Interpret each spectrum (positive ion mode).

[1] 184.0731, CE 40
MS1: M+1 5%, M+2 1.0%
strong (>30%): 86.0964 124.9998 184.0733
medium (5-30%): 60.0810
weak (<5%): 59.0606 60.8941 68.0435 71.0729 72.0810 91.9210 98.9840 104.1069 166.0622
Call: Ion formula C5H15NO4P+; adduct and structure open. (p = 1.00). RT = 1216 s.
Peaks: 184.0733 = C5H15NO4P+ (precursor) | 124.9998 = C2H6O4P+ | 104.1069 = C5H14NO+ | 86.0964 = C5H12N+ | 60.0810 = C3H10N+

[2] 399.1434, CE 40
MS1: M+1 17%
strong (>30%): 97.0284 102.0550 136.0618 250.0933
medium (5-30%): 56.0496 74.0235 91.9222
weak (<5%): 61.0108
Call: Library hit: S-adenosyl-L-methionine; C15H22N6O5S; [M+H]+; C[S+](CCC(N)C(=O)[O-])CC1OC(n2cnc3c(N)ncnc32)C(O)C1O. Isomers are not excluded. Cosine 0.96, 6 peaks. RT = 930 s.
Peaks: 250.0933 = C10H12N5O3+ (piece *CC1OC(n2cnc3c(N)ncnc32)C(O)C1O) | 136.0618 = C5H6N5+ protonated adenine | 102.0550 = C4H8NO2+ | 97.0284 = C5H5O2+ | 61.0108 = C2H5S+ | 56.0496 = C3H6N+

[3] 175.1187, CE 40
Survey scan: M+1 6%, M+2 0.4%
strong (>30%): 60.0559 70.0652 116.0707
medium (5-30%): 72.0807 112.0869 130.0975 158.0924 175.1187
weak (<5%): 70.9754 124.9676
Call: [M+H]+, C6H14N4O2, N=C(N)NCCCC(N)C(=O)O, Arginine [level 2]. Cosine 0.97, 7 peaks. RT = 1013 s.
Peaks: 175.1187 = C6H15N4O2+ (precursor) | 158.0924 = C6H12N3O2+ | 130.0975 = C5H12N3O+ | 116.0707 = C5H10NO2+ (piece *CCCC(N)C(=O)O) | 112.0869 = C5H10N3+ | 72.0807 = C4H10N+ | 70.0652 = C4H8N+

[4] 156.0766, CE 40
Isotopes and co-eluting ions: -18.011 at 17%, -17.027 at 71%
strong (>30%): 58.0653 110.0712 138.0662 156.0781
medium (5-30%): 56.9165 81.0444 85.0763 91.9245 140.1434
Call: Likely formula C6H9N3O2 ([M+H]+, ion C6H10N3O2+). (p = 0.90). RT = 1095 s.
Peaks: 156.0781 = C6H10N3O2+ (precursor) | 138.0662 = C6H8N3O+ | 110.0712 = C5H8N3+ | 85.0763 = C4H9N2+ | 81.0444 = C4H5N2+ | 58.0653 = C3H8N+

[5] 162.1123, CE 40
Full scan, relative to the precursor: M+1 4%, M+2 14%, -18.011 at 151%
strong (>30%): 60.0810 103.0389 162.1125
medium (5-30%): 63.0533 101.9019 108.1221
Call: Ion formula C7H16NO3+; adduct and structure open. (p = 1.00). RT = 1214 s.
Peaks: 162.1125 = C7H16NO3+ (precursor) | 103.0389 = C4H7O3+ | 60.0810 = C3H10N+

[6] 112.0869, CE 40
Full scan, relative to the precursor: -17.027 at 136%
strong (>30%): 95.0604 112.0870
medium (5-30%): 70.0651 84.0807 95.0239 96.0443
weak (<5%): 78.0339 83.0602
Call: Likely formula C5H9N3 ([M+H]+, ion C5H10N3+). (p = 0.88). RT = 764 s.
Peaks: 112.0870 = C5H10N3+ (precursor) | 95.0604 = C5H7N2+ | 70.0651 = C4H8N+
Chance of each structure for C5H9N3 [M+H]+: Histamine, NCCc1c[nH]cn1: 0.24 | 2,5-dihydropyrrole-1-carboximidamide, N=C(N)N1CC=CC1: 0.13 | something else: 0.63

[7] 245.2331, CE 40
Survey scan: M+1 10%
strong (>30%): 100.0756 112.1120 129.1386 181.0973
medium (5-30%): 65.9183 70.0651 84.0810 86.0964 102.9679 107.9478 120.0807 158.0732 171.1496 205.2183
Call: [M+H]+ of C12H28N4O. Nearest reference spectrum N1-acetylspermine, CC(=O)NCCCNCCCCNCCCN; the fit is partial, so an isomer is as likely. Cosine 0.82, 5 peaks. RT = 1216 s.
Peaks: 171.1496 = C9H19N2O+ | 129.1386 = C7H17N2+ | 112.1120 = C7H14N+ | 100.0756 = C5H10NO+ | 84.0810 = C5H10N+

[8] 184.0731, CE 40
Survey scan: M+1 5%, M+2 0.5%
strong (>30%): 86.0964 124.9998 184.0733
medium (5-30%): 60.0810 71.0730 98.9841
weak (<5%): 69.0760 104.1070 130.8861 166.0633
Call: Ion formula C5H15NO4P+; adduct and structure open. (p = 1.00). RT = 1093 s.
Peaks: 184.0733 = C5H15NO4P+ (precursor) | 124.9998 = C2H6O4P+ | 98.9841 = H4O4P+ | 86.0964 = C5H12N+ | 60.0810 = C3H10N+

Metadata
Organism: Mus musculus
Acquired on: Thermo Q Exactive Orbitrap
Study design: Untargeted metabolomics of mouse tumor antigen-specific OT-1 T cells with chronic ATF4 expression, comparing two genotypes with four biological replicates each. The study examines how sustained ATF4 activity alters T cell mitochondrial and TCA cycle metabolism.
Extract: 80% methanol
Material: T cells
Sample: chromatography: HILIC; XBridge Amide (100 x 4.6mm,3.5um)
